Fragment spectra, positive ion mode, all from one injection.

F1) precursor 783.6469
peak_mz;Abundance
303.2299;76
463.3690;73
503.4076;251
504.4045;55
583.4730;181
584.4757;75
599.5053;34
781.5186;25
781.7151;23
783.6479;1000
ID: Ion C48H88NaO6+, likely [M+Na]+ of C48H88O6; structure open. Class: Glycerolipids. RT 9.9 min.
Fragment ions: 303.2299 = C18H32NaO2+; 503.4076 = C30H56NaO4+; 599.5053 = C39H67O4+ (C9H21NaO2 lost); 783.6479 = precursor

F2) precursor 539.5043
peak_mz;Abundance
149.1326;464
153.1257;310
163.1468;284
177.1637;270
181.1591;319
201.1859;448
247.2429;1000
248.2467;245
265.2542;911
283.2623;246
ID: The ion is C34H67O4+. Class: Fatty Acyls. RT 8.8 min.
Fragment ions: 149.1326 = C11H17+; 177.1637 = C13H21+; 181.1591 = C12H21O+; 201.1859 = C12H25O2+; 247.2429 = C18H31+; 283.2623 = C18H35O2+

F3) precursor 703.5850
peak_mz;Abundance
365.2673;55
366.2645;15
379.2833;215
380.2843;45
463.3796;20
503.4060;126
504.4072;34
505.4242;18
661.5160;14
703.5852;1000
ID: Ion C42H80NaO6+, likely [M+Na]+ of C42H80O6; structure open. Class: Glycerolipids. RT 9.8 min.
Fragment ions: 365.2673 = C20H38NaO4+; 463.3796 = C29H51O4+; 503.4060 = C30H56NaO4+; 703.5852 = precursor
Candidates for C42H80O6 [M+Na]+, with the chance of each: 2,2-bis(dodecanoyloxymethyl)butyl dodecanoate, CCCCCCCCCCCC(=O)OCC(CC)(COC(=O)CCCCCCCCCCC)COC(=O)CCCCCCCCCCC, p=0.19; not listed, p=0.81

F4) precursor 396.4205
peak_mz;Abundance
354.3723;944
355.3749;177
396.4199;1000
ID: The ion is C26H54NO+. RT 7.3 min.
Fragment ions: 354.3723 = C23H48NO+ (C3H6 lost); 396.4199 = precursor

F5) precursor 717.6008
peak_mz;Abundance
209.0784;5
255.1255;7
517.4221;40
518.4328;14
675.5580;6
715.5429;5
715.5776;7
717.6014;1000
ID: Ion C43H82NaO6+, likely [M+Na]+ of C43H82O6; structure open. Class: Glycerolipids. RT 10.1 min.
Fragment ions: 209.0784 = C9H14NaO4+; 517.4221 = C31H58NaO4+; 717.6014 = precursor

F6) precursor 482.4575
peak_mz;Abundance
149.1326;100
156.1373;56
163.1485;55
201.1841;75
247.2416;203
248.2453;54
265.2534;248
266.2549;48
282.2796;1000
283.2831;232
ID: Ion C30H60NO3+, likely [M+H]+ of C30H59NO3; structure open. Class: Fatty Acyls. RT 6.9 min.
Fragment ions: 149.1326 = C11H17+; 156.1373 = C9H18NO+; 163.1485 = C12H19+; 201.1841 = C12H25O2+; 247.2416 = C18H31+; 265.2534 = C18H33O+; 282.2796 = C18H36NO+

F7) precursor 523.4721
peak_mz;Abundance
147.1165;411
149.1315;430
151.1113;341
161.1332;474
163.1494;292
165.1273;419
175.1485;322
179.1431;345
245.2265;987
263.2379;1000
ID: The ion is C33H63O4+. Class: Fatty Acyls. RT 8.1 min.
Fragment ions: 147.1165 = C11H15+; 151.1113 = C10H15O+; 161.1332 = C12H17+; 165.1273 = C11H17O+; 175.1485 = C13H19+; 179.1431 = C12H19O+; 245.2265 = C18H29+; 263.2379 = C18H31O+

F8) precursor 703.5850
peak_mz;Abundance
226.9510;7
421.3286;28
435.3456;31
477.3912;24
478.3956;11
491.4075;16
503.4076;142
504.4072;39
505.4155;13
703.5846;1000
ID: Ion C42H80NaO6+, likely [M+Na]+ of C42H80O6; structure open. Class: Glycerolipids. RT 11.1 min.
Fragment ions: 421.3286 = C24H46NaO4+; 477.3912 = C28H54NaO4+; 491.4075 = C29H56NaO4+; 503.4076 = C30H56NaO4+; 703.5846 = precursor
Candidates for C42H80O6 [M+Na]+, with the chance of each: 2,2-bis(dodecanoyloxymethyl)butyl dodecanoate, CCCCCCCCCCCC(=O)OCC(CC)(COC(=O)CCCCCCCCCCC)COC(=O)CCCCCCCCCCC, p=0.14; not listed, p=0.86

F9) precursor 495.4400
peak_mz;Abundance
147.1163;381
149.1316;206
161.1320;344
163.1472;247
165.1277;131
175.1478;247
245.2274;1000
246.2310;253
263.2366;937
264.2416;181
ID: The ion is C31H59O4+. Class: Fatty Acyls. RT 7.5 min.
Fragment ions: 147.1163 = C11H15+; 149.1316 = C11H17+; 161.1320 = C12H17+; 163.1472 = C12H19+; 165.1277 = C11H17O+; 175.1478 = C13H19+; 245.2274 = C18H29+; 263.2366 = C18H31O+

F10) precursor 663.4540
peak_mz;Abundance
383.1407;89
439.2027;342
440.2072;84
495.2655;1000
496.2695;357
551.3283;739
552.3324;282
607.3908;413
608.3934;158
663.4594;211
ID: [M+H]+, C42H63O4P, CC(C)(C)c1ccc(OP(=O)(Oc2ccc(C(C)(C)C)cc2C(C)(C)C)Oc2ccc(C(C)(C)C)cc2C(C)(C)C)c(C(C)(C)C)c1, Tris(2,4-di-tert-butylphenyl)phosphate [level 2]. Compound class: Organic acids and derivatives > Organic phosphoric acids and derivatives. RT 7.7 min.
Fragment ions: 383.1407 = C22H24O4P+; 439.2027 = C26H32O4P+; 495.2655 = C30H40O4P+ (C12H24 lost); 551.3283 = C34H48O4P+ (C8H16 lost); 607.3908 = C38H56O4P+ (C4H8 lost); 663.4594 = precursor

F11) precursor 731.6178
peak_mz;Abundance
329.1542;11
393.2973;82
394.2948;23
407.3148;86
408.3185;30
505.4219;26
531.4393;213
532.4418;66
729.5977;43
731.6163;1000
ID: Ion C44H84NaO6+, likely [M+Na]+ of C44H84O6; structure open. Class: Glycerolipids. RT 11.0 min.
Fragment ions: 393.2973 = C22H42NaO4+; 407.3148 = C25H43O4+; 505.4219 = C30H58NaO4+; 531.4393 = C32H60NaO4+; 731.6163 = precursor

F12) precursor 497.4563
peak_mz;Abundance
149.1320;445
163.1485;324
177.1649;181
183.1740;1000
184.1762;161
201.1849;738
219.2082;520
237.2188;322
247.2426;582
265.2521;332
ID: The ion is C31H61O4+. Class: Fatty Acyls. RT 8.0 min.
Fragment ions: 149.1320 = C11H17+; 163.1485 = C12H19+; 183.1740 = C12H23O+; 201.1849 = C12H25O2+; 247.2426 = C18H31+; 265.2521 = C18H33O+

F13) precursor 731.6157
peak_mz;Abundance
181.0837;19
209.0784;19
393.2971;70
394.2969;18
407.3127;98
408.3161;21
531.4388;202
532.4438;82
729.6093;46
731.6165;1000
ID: Ion C44H84NaO6+, likely [M+Na]+ of C44H84O6; structure open. Class: Glycerolipids. RT 11.0 min.
Fragment ions: 181.0837 = C8H14NaO3+; 209.0784 = C9H14NaO4+; 393.2971 = C22H42NaO4+; 407.3127 = C23H44NaO4+; 531.4388 = C32H60NaO4+; 731.6165 = precursor

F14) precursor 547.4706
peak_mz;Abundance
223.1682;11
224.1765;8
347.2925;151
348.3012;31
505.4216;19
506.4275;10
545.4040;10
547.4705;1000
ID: Ion C33H64NaO4+, likely [M+Na]+ of C33H64O4; structure open. Class: Fatty Acyls. Another ion of the same compound would help confirm this. RT 8.5 min.
Fragment ions: 347.2925 = C21H40NaO2+; 505.4216 = C30H58NaO4+ (C3H6 lost); 547.4705 = precursor

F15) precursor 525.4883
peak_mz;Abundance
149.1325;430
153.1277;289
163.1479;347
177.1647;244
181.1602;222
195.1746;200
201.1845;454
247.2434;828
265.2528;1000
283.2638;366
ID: The ion is C33H65O4+. Class: Fatty Acyls. RT 8.5 min.
Fragment ions: 149.1325 = C11H17+; 153.1277 = C10H17O+; 163.1479 = C12H19+; 177.1647 = C13H21+; 195.1746 = C13H23O+; 201.1845 = C12H25O2+; 265.2528 = C18H33O+; 283.2638 = C18H35O2+

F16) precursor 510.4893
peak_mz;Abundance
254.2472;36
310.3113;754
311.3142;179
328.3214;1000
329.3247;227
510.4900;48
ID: Ion C32H64NO3+, likely [M+H]+ of C32H63NO3; structure open. Class: Fatty Acyls. RT 7.0 min.
Fragment ions: 310.3113 = C20H40NO+; 328.3214 = C20H42NO2+ (C12H22O lost); 510.4900 = precursor

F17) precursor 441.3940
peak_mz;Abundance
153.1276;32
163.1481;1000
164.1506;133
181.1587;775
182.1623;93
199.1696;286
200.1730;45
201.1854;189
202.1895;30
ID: Ion C27H53O4+, likely [M+H]+ of C27H52O4; structure open. Class: Fatty Acyls. RT 6.9 min.
Fragment ions: 163.1481 = C12H19+; 181.1587 = C12H21O+; 199.1696 = C12H23O2+; 201.1854 = C12H25O2+
Candidates for C27H52O4 [M+H]+, with the chance of each: 15-dodecanoyloxypentadecanoic acid, CCCCCCCCCCCC(=O)OCCCCCCCCCCCCCCC(=O)O, p=0.19; CCCCCCCCCCCCC(CC(=O)O)OC(=O)CCCCCCCCCCC (in silico), p=0.07; not listed, p=0.74

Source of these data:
MS platform: maXis
Preparation in this study: Chemically synthesized acyl ester mixtures; LC-MS/MS on Bruker maXis HD Q-ToF, Kinetex polar C18 column, water/acetonitrile with 0.1% formic acid gradient, positive mode.
Method: LC-MS/MS, maXis Q-ToF, positive mode
Run type: standard
Material: synthetic acyl ester mixture with fatty acid C12:0
Project: Synthetic mixtures of acyl esters
